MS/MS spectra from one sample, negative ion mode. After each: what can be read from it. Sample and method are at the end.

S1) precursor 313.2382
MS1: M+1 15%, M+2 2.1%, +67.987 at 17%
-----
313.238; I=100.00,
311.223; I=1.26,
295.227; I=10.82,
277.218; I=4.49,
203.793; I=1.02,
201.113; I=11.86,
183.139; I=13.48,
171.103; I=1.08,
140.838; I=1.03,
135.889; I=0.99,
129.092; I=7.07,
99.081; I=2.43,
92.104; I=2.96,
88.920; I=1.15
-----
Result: Tentative: FA 18:1;O2 (C18H34O4, [M-H]-). Class: fatty acid. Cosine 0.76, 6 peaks. Retention time: 12.4 min. Collision energy 30.
Annotated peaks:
- 99.081 C6H11O-
- 129.092 C7H13O2-
- 183.139 C11H19O2-
- 277.218 C18H29O2- (2 H2O lost)
- 295.227 C18H31O3- (H2O lost)
- 313.238 C18H33O4- precursor

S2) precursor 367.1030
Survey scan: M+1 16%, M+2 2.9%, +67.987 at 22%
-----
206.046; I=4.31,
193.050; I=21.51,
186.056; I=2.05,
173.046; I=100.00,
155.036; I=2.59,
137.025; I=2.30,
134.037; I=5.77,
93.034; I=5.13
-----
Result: Neutral formula C17H20O9 ([M-H]-); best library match 4-Feruloylquinic acid, SMILES COc1cc(C=CC(=O)OC2C(O)CC(O)(C(=O)O)CC2O)ccc1O. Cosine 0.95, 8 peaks. Retention time: 8.6 min. Collision energy 30.
Annotated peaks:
- 93.034 C6H5O-
- 137.025 C7H5O3-
- 155.036 C7H7O4-
- 173.046 C7H9O5-
- 193.050 C10H9O4-

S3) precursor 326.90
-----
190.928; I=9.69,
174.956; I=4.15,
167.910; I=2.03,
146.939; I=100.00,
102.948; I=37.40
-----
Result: Not annotated. Retention time: 6.6 min. Collision energy 30.

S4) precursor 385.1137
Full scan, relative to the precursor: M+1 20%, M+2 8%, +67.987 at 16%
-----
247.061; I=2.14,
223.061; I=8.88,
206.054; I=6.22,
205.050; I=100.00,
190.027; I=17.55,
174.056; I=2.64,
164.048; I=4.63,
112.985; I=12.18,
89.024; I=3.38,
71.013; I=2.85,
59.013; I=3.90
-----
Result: Tentative: Sinapoylhexoside (C17H22O10, [M-H]-), COc1cc(C=CC(=O)OC2OC(CO)C(O)C(O)C2O)cc(OC)c1O, or a close isomer. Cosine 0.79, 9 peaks. Retention time: 8.3 min. Collision energy 30.
Annotated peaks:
- 190.027 C10H6O4-•
- 205.050 C11H9O4-
- 247.061 C13H11O5-

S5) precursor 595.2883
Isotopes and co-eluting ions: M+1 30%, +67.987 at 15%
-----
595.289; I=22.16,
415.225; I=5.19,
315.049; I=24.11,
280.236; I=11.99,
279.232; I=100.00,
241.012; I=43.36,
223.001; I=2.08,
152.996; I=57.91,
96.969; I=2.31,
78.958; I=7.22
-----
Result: LPI 18:2, C27H49O12P, [M-H]-; lysophosphatidylinositol by its class-specific fragments. Retention time: 12.6 min. Collision energy 30.
Annotated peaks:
- 78.958 O3P-
- 152.996 C3H6O5P-
- 241.012 C6H10O8P-
- 279.232 C18H31O2-
- 315.049 C9H16O10P-
- 415.225 C21H36O6P-
- 595.289 C27H48O12P- precursor

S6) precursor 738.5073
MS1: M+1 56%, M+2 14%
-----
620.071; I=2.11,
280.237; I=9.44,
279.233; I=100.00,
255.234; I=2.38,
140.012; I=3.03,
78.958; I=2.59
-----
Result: [M-H]- of PE 18:2_18:2, C41H74NO8P (rule-based lipid annotation). Chain lengths come from the fragments; sn-positions and double-bond positions are open. Retention time: 13.6 min. Collision energy 30.
Annotated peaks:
- 279.233 C18H31O2-

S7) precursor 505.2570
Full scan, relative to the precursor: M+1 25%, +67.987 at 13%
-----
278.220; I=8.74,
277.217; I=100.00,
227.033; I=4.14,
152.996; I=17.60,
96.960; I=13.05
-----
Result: Lipid: LPG 18:3 (C24H43O9P, [M-H]-). Retention time: 12.7 min. Collision energy 30.
Annotated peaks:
- 152.996 C3H6O5P-
- 227.033 C6H12O7P-
- 277.217 C18H29O2-

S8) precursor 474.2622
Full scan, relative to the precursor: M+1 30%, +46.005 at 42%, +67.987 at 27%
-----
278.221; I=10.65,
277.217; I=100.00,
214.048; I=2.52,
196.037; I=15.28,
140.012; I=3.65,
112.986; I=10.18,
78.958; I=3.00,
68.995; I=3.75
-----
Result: [M-H]- of LPE 18:3, C23H42NO7P (rule-based lipid annotation). Retention time: 12.7 min. Collision energy 30.
Annotated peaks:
- 196.037 C5H11NO5P-
- 277.217 C18H29O2-

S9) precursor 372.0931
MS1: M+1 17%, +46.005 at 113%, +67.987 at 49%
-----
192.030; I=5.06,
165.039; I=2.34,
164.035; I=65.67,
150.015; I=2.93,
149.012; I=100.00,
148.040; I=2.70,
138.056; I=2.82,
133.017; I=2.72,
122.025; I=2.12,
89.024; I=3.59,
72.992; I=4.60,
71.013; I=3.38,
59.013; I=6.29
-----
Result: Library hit: DIMBOA + O-Hex; C15H19NO10; [M-H]-; OCC1OC(OC2Oc3cc(OC)ccc3N(O)C2=O)C(O)C(O)C1O. Stereochemistry is not determined. Compound class: Organic oxygen compounds / Organooxygen compounds. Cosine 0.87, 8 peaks. Retention time: 8.3 min. Collision energy 30.
Annotated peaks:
- 59.013 C2H3O2-
- 138.056 C7H8NO2-
- 148.040 C8H6NO2-
- 164.035 C8H6NO3-
- 192.030 C9H6NO4-

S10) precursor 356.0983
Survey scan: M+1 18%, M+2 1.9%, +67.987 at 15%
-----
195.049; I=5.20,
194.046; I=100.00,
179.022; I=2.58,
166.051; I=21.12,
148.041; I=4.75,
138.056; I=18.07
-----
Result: [M-H]- of HMBOA + O-Hex (C15H19NO9); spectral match. OC1C(O)C(CO)OC(OC2Oc3cc(OC)ccc3NC2=O)C1O Stereochemistry is not determined. (Organooxygen compounds). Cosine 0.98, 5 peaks. Retention time: 8.2 min. Collision energy 30.
Annotated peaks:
- 138.056 C7H8NO2-
- 148.041 C8H6NO2-
- 166.051 C8H8NO3-
- 194.046 C9H8NO4-

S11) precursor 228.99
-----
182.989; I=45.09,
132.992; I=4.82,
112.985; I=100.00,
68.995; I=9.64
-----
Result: Unknown. Retention time: 13.5 min. Collision energy 30.

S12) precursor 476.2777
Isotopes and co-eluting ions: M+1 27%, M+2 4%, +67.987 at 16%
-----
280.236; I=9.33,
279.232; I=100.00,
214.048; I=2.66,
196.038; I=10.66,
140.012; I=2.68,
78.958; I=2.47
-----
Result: Level 3: LPE 18:2 | C23H44NO7P | [M-H]-. Double-bond position and branching are not determined. Retention time: 13.2 min. Collision energy 30.
Annotated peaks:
- 196.038 C5H11NO5P-
- 279.232 C18H31O2-

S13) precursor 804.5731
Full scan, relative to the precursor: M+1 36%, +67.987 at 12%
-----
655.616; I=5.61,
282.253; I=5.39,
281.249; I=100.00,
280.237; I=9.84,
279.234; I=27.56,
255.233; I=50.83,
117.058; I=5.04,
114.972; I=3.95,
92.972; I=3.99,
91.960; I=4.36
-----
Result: Not annotated. Retention time: 13.7 min. Collision energy 30.

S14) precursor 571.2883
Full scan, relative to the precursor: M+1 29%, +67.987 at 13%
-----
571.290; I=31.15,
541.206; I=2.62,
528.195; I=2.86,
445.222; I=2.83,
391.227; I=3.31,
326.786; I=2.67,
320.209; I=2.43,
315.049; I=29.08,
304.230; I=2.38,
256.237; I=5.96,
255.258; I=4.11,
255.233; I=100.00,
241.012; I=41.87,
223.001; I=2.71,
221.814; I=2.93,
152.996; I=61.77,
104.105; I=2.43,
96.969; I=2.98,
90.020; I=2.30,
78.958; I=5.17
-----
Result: Fragments are those of a lysophosphatidylinositol. Mass fits LPI 16:0, C25H49O12P, as [M-H]-. Retention time: 13.0 min. Collision energy 30.
Annotated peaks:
- 78.958 O3P-
- 152.996 C3H6O5P-
- 241.012 C6H10O8P-
- 255.233 C16H31O2-
- 571.290 C25H48O12P- precursor

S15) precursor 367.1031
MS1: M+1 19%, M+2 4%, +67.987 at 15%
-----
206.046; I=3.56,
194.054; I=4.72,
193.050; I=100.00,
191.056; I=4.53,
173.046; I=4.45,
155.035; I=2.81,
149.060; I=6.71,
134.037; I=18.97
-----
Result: Level 2: 3-O-Feruloylquinic acid | C17H20O9 | [M-H]- | COc1cc(C=CC(=O)OC2CC(O)(C(=O)O)CC(O)C2O)ccc1O. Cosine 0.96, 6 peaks. Retention time: 8.1 min. Collision energy 30.
Annotated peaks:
- 134.037 C8H6O2-•
- 149.060 C9H9O2-
- 155.035 C7H7O4-
- 173.046 C7H9O5-
- 191.056 C7H11O6- quinate
- 193.050 C10H9O4-

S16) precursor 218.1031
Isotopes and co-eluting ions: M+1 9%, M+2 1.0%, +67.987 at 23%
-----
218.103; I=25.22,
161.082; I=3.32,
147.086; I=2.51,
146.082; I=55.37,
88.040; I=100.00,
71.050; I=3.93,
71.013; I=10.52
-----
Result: [M-H]-, C9H17NO5, CC(C)(CO)C(O)C(=O)NCCC(=O)O, pantothenic acid [level 2]. (Organic oxygen compounds > Organooxygen compounds). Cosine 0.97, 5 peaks. Retention time: 6.7 min. Collision energy 30.
Annotated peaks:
- 71.013 C3H3O2-
- 71.050 C4H7O-
- 88.040 C3H6NO2-
- 146.082 C6H12NO3- (C3H4O2 lost)
- 218.103 C9H16NO5- precursor

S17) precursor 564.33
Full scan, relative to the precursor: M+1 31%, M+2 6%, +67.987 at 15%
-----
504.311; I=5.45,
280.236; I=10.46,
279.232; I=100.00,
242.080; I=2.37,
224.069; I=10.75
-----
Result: lysophosphatidylcholine; LPC 18:2; C26H50NO7P; [M+HCOO]-. Retention time: 13.4 min. Collision energy 30.
Annotated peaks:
- 224.069 C7H15NO5P-
- 279.232 C18H31O2-

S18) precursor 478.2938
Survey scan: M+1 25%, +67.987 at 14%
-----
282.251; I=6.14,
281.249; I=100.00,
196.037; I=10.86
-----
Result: Lipid: LPE 18:1 (C23H46NO7P, [M-H]-). Retention time: 13.7 min. Collision energy 30.
Annotated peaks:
- 196.037 C5H11NO5P-
- 281.249 C18H33O2-

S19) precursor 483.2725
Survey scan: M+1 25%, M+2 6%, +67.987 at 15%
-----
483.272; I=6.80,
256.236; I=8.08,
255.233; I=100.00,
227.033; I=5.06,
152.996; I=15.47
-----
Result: lysophosphatidylglycerol; LPG 16:0; C22H45O9P; [M-H]-. Retention time: 13.6 min. Collision energy 30.
Annotated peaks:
- 152.996 C3H6O5P-
- 227.033 C6H12O7P-
- 255.233 C16H31O2-
- 483.272 C22H44O9P- precursor

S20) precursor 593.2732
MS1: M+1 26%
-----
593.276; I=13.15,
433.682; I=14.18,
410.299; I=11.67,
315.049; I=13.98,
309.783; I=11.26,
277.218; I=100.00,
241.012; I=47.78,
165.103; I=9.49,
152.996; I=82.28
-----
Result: Level 3: LPI 18:3 | C27H47O12P | [M-H]-. Retention time: 12.3 min. Collision energy 30.
Annotated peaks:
- 152.996 C3H6O5P-
- 241.012 C6H10O8P-
- 277.218 C18H29O2-
- 593.276 C27H46O12P- precursor

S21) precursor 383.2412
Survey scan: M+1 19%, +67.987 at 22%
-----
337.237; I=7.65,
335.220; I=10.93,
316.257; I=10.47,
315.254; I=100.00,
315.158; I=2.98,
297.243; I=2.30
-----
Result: Unknown. Retention time: 12.9 min. Collision energy 30.

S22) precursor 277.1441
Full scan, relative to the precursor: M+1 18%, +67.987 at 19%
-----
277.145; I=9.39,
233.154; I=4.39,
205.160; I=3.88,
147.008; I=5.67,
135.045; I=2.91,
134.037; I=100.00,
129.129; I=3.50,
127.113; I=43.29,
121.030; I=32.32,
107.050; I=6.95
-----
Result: MEHP, C16H22O4, [M-H]-, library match (level 2). SMILES CCCCC(CC)COC(=O)c1ccccc1C(=O)O Alternative with the same formula: Dibutyl phthalate (CCCCOC(=O)c1ccccc1C(=O)OCCCC). Belongs to Benzenoids / Benzene and substituted derivatives. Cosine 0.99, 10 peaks. Retention time: 13.6 min. Collision energy 30.
Annotated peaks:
- 107.050 C7H7O-
- 121.030 C7H5O2-
- 127.113 C8H15O-
- 129.129 C8H17O-
- 134.037 C8H6O2-•
- 135.045 C8H7O2-
- 233.154 C15H21O2- (CO2 lost)
- 277.145 C16H21O4- precursor

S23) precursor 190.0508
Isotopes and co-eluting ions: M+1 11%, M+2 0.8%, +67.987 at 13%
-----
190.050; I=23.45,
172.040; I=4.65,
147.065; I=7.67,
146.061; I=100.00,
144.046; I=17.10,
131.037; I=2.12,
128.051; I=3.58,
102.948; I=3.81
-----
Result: C10H9NO3, [M-H]-, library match (level 2). SMILES O=C(O)Cc1c(O)[nH]c2ccccc12 The spectrum does not separate it from (2-oxo-2,3-dihydro-1H-indol-3-yl)acetic acid (O=C(O)CC1C(=O)Nc2ccccc21). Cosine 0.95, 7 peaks. Retention time: 8.5 min. Collision energy 30.
Annotated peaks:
- 128.051 C9H6N- (CH2O3 lost)
- 144.046 C9H6NO- (CH2O2 lost)
- 146.061 C9H8NO- (CO2 lost)
- 172.040 C10H6NO2- (H2O lost)
- 190.050 C10H8NO3- precursor

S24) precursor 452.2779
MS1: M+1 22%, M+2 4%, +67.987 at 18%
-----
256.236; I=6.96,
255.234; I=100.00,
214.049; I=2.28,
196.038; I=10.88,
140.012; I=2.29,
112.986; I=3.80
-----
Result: [M-H]- of LPE 16:0, C21H44NO7P (rule-based lipid annotation). Retention time: 13.6 min. Collision energy 30.
Annotated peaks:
- 196.038 C5H11NO5P-

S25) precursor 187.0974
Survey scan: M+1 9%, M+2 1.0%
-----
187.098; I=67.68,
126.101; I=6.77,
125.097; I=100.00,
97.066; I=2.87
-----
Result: [M-H]-, C9H16O4, O=C(O)CCCCCCCC(=O)O, Azelaic acid [level 2]. Class: Lipids and lipid-like molecules > Fatty Acyls. Retention time: 9.3 min. Collision energy 30.
Annotated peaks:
- 97.066 C6H9O- (C3H6O3 lost)
- 125.097 C8H13O- (CH2O3 lost)
- 187.098 C9H15O4- precursor

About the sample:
Species: Zea mays
MS platform: Thermo Q Exactive Orbitrap
Study design: Maize plants were grown under different temperature regimes (normal, hot day, hot day and hot night). Developing kernels were sampled at several days after pollination.
Sample: time: 16 days after pollination; treatment: control temperature (normal day / normal night); method: negative mode; material: Maize kernel; chromatography: Reversed phase; ACE Excel 2 C18-PFP (100 x 2.1mm, 2um)
Project: 2014 Biotron Experiment Metabolites
